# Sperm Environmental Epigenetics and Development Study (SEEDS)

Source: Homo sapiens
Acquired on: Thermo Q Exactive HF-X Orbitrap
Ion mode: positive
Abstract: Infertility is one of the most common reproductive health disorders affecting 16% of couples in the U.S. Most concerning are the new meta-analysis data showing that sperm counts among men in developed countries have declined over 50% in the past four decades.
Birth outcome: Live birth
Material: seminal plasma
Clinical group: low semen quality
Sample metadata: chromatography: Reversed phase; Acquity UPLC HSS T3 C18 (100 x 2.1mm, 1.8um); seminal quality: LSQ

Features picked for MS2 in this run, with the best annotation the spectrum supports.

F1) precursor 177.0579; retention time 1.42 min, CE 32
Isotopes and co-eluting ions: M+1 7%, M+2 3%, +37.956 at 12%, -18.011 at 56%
78.985 36 CH3O2S+
96.995 19 CH5O3S+
105.000 4
117.001 6 C4H5O2S+
123.011 3
131.016 8 C5H7O2S+
133.032 4 C5H9O2S+
135.011 44 C4H7O3S+
159.047 100 C7H11O2S+
177.058 11 C7H13O3S+ (precursor)
-> Best ion formula, uncertain: C7H13O3S+.

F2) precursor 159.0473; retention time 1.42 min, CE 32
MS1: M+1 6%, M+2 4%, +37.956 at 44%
62.990 6 CH3OS+
78.985 17 CH3O2S+
79.054 3 C6H7+
81.070 4 C6H9+
96.995 10
101.005 2 C4H5OS+
103.021 3 C4H7OS+
105.000 3 C3H5O2S+
106.980 3
113.006 2 C5H5OS+
115.021 8 C5H7OS+
117.000 13 C4H5O2S+
123.011 2
124.990 2
129.037 5 C6H9OS+
131.016 25 C5H7O2S+
133.032 4 C5H9O2S+
135.011 6
141.037 3 C7H9OS+
147.047 4
149.027 2
159.047 100 C7H11O2S+ (precursor)
-> Best ion formula, uncertain: C7H11O2S+. Another ion of the same compound would help confirm this.

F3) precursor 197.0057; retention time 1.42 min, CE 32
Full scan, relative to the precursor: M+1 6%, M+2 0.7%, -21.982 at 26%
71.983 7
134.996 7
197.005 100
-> C6H6NaO6+; most likely C6H6O6 as [M+Na]+. No structure assigned. Another ion of the same compound would help confirm this.

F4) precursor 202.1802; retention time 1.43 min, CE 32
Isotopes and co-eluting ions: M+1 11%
62.060 8 C2H8NO+
85.065 2 C5H9O+
102.091 32 C5H12NO+
123.117 2 C9H15+
146.117 1 C7H16NO2+
155.974 2
202.180 100 C11H24NO2+ (precursor)
-> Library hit: 4-Hydroxy-1-(2-hydroxyethyl)-2,2,6,6-tetramethylpiperidine; C11H23NO2; [M+H]+; CC1(C)CC(O)CC(C)(C)N1CCO.

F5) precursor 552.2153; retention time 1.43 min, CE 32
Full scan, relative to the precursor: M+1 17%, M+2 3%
74.060 79 C3H8NO+
84.045 57 C4H6NO+
102.055 37 C4H8NO2+
129.066 31 C5H9N2O2+
130.050 27 C5H8NO3+
148.061 33 C5H10NO4+
157.061 23 C6H9N2O3+
185.093 19 C8H13N2O3+
203.103 37 C8H15N2O4+
213.087 54 C9H13N2O4+
231.098 67 C9H15N2O5+
240.098 32 C10H14N3O4+
241.082 40 C10H13N2O5+
258.109 57 C10H16N3O5+
259.093 100 C10H15N2O6+
277.103 40 C10H17N2O7+
360.140 53 C14H22N3O8+
369.141 31
378.152 25
387.152 28 C15H23N4O8+
405.161 37
552.217 43 C20H34N5O13+ (precursor)
-> C20H34N5O13+; most likely C20H33N5O13 as [M+H]+. No structure assigned. Likely class: Polypeptides.
Possible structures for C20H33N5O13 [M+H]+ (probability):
- CC(O)C(NC(=O)C(CO)NC(=O)C(N)CO)C(=O)NC(CCC(=O)O)C(=O)NC(CCC(=O)O)C(=O)O (in silico) (0.10)
- none of these (0.90)

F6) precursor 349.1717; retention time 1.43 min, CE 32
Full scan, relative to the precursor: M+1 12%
60.045 14 C2H6NO+
72.081 14 C4H10N+
87.055 6 C3H7N2O+
114.091 8 C6H12NO+
145.061 4 C5H9N2O3+
159.113 100 C7H15N2O2+
163.071 46 C5H11N2O4+
187.108 35 C8H15N2O3+
251.027 4
331.160 3
-> C13H25N4O7+; most likely C13H24N4O7 as [M+H]+. No structure assigned.
Possible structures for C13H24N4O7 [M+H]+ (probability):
- CC(C)C(NC(=O)C(N)CO)C(=O)NC(CO)C(=O)NCC(=O)O (in silico) (0.20)
- none of these (0.80)

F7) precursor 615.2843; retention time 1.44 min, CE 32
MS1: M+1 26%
70.065 16 C4H8N+
87.056 6 C3H7N2O+
88.039 5 C3H6NO2+
112.087 13 C5H10N3+
115.087 6 C5H11N2O+
116.071 5 C5H10NO2+
195.075 4 C7H9N5O2+•
196.060 8 C9H10NO4+
202.083 4 C7H12N3O4+
209.103 5
212.104 5 C9H14N3O3+
226.129 6
230.073 7
255.109 6 C10H15N4O4+
289.160 4
369.149 8 C9H21N8O8+
386.199 21 C11H28N7O8+
500.221 5 C18H30N9O8+
501.208 4
518.231 17 C18H32N9O9+
598.258 6 C23H36N9O10+
615.285 100 C23H39N10O10+ (precursor)
-> C23H39N10O10+; most likely C23H38N10O10 as [M+H]+. No structure assigned.
Possible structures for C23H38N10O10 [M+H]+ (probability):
- NCC(=O)NC(CCCN=C(N)N)C(=O)NCC(=O)NC(CC(=O)O)C(=O)NC(CC(N)=O)C(=O)N1CCCC1C(=O)O (0.14)
- N=C(N)NCCCC(NC(=O)C(N)CC(N)=O)C(=O)NC(CC(=O)O)C(=O)NC(CC(N)=O)C(=O)N1CCCC1C(=O)O (in silico) (0.13)
- none of these (0.73)

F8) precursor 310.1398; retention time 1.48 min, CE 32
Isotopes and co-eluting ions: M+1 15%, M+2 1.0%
84.044 9 C4H6NO+
91.054 4
101.071 3
107.049 3
119.049 6 C8H7O+
130.050 43 C5H8NO3+
136.076 100 C8H10NO+
147.046 7
147.076 84 C5H11N2O3+
181.097 6 C9H13N2O2+
276.086 9
293.113 8 C14H17N2O5+
310.140 24 C14H20N3O5+ (precursor)
-> Ion formula C14H20N3O5+; adduct and structure open. Likely class: Carboxylic acids and derivatives.

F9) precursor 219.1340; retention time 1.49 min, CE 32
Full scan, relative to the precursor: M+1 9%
69.070 3
86.096 100 C5H12N+
116.071 5 C5H10NO2+
118.075 5
-> Ion formula C9H19N2O4+; adduct and structure open. Likely class: Carboxylic acids and derivatives.

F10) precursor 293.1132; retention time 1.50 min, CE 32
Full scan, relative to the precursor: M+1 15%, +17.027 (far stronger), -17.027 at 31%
91.054 4
107.049 5 C7H7O+
119.049 8 C8H7O+
136.076 100 C8H10NO+
147.044 20 C9H7O2+
276.087 8 C14H14NO5+
293.113 9 C14H17N2O5+ (precursor)
-> C14H17N2O5+; most likely C14H16N2O5 as [M+H]+. No structure assigned. Likely class: Carboxylic acids and derivatives.
Possible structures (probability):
- NC(Cc1ccc(O)cc1)C(=O)N1C(=O)CCC1C(=O)O as [M+H]+ (in silico) (0.14)
- tyrosylglutamic acid, NC(Cc1ccc(O)cc1)C(=O)NC(CCC(=O)O)C(=O)O as [M+H-H2O]+ (0.12)
- none of these (0.74)

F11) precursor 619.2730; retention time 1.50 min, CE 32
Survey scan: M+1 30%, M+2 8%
84.045 5 C4H6NO+
130.050 29 C5H8NO3+
136.076 65 C8H10NO+
147.046 5
147.076 69 C5H11N2O3+
181.096 4
276.086 10 C14H14NO5+
293.114 12 C14H17N2O5+
310.140 100 C14H20N3O5+
-> Ion formula C28H39N6O10+; adduct and structure open. Likely class: Carboxylic acids and derivatives.

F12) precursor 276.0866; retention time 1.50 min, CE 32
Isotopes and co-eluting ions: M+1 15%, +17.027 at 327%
84.045 8 C4H6NO+
107.049 62 C7H7O+
119.049 9 C8H7O+
147.044 100 C9H7O2+
276.086 9 C14H14NO5+ (precursor)
-> Ion formula C14H14NO5+; adduct and structure open.
Possible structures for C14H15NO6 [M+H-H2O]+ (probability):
- O=C(O)CCC(NC(=O)C=Cc1ccc(O)cc1)C(=O)O (0.11)
- O=C(O)C1CCC(=O)N1C(Cc1ccc(O)cc1)C(=O)O (in silico) (0.03)
- none of these (0.86)

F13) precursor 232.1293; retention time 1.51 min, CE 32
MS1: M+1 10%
72.081 13 C4H10N+
87.055 34 C3H7N2O+
98.024 6 C4H4NO2+
99.092 5 C5H11N2+
110.024 11 C5H4NO2+
118.086 13 C5H12NO2+
127.087 46 C6H11N2O+
141.102 7 C7H13N2O+
152.071 100 C8H10NO2+
155.082 7 C7H11N2O2+
169.097 9 C8H13N2O2+
173.092 57 C7H13N2O3+
186.124 24 C8H16N3O2+
197.092 3
198.076 99
214.119 4
215.103 50 C9H15N2O4+
232.128 12 C9H18N3O4+ (precursor)
-> C9H18N3O4+; most likely C9H17N3O4 as [M+H]+. No structure assigned.
Possible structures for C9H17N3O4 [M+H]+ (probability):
- Asn-Val, CC(C)C(NC(=O)C(N)CC(N)=O)C(=O)O (0.32)
- none of these (0.68)

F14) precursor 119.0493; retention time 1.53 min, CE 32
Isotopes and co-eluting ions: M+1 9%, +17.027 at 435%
65.039 4 C5H5+
91.054 100 C7H7+
119.049 57 C8H7O+ (precursor)
-> Ion formula C8H7O+; adduct and structure open. Possibly formed in the source.

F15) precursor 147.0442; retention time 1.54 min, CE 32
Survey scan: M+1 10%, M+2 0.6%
91.054 15 C7H7+
103.054 6 C8H7+
119.049 100 C8H7O+
147.044 49 C9H7O2+ (precursor)
-> Ion formula C9H7O2+; adduct and structure open. Possibly formed in the source.

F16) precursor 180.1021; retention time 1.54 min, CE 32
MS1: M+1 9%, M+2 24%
87.044 62 C4H7O2+
94.065 100 C6H8N+
180.102 98 C10H14NO2+ (precursor)
-> Ion formula C10H14NO2+; adduct and structure open.

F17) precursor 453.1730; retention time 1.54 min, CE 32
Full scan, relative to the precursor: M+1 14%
84.044 7 C4H6NO+
110.071 100 C5H8N3+
195.084 5
213.098 34 C8H13N4O3+
221.103 4 C10H13N4O2+
350.145 9 C15H20N5O5+
378.141 16 C16H20N5O6+
435.163 3
453.173 63 C18H25N6O8+ (precursor)
-> C18H25N6O8+; most likely C18H24N6O8 as [M+H]+. No structure assigned.
Possible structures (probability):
- O=C(O)CCC(NC(=O)C1CCC(=O)N1)C(=O)NC(Cc1cnc[nH]1)C(=O)NCC(=O)O as [M+H]+ (in silico) (0.17)
- NC(CCC(=O)O)C(=O)NC(CCC(=O)O)C(=O)NC(Cc1cnc[nH]1)C(=O)NCC(=O)O as [M+H-H2O]+ (in silico) (0.03)
- none of these (0.80)

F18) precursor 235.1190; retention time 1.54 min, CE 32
55.935 1
70.065 5 C4H8N+
82.053 1
110.071 17 C5H8N3+
138.066 1 C6H8N3O+
162.103 4 C9H12N3+
166.061 4 C7H8N3O2+
190.097 1 C10H12N3O+
207.084 1
207.124 3 C10H15N4O+
217.109 2 C11H13N4O+
235.119 100 C11H15N4O2+ (precursor)
-> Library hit: Cyclo(his-pro); C11H14N4O2; [M+H]+; O=C1NC(Cc2cnc[nH]2)C(=O)N2CCCC12.

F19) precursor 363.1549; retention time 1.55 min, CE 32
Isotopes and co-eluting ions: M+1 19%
119.049 9 C8H7O+
123.044 16 C7H7O2+
136.076 68 C8H10NO+
147.044 9 C9H7O2+
165.055 66 C9H9O3+
182.081 100 C9H12NO3+
-> Ion formula C18H23N2O6+; adduct and structure open. Likely class: Carboxylic acids and derivatives.

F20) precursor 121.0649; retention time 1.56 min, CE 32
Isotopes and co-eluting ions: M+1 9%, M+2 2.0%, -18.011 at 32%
53.039 9 C4H5+
77.039 2 C6H5+
91.054 28 C7H7+
93.070 39 C7H9+
95.049 3 C6H7O+
103.054 43 C8H7+
121.065 100 C8H9O+ (precursor)
-> Ion formula C8H9O+; adduct and structure open. Possibly formed in the source.
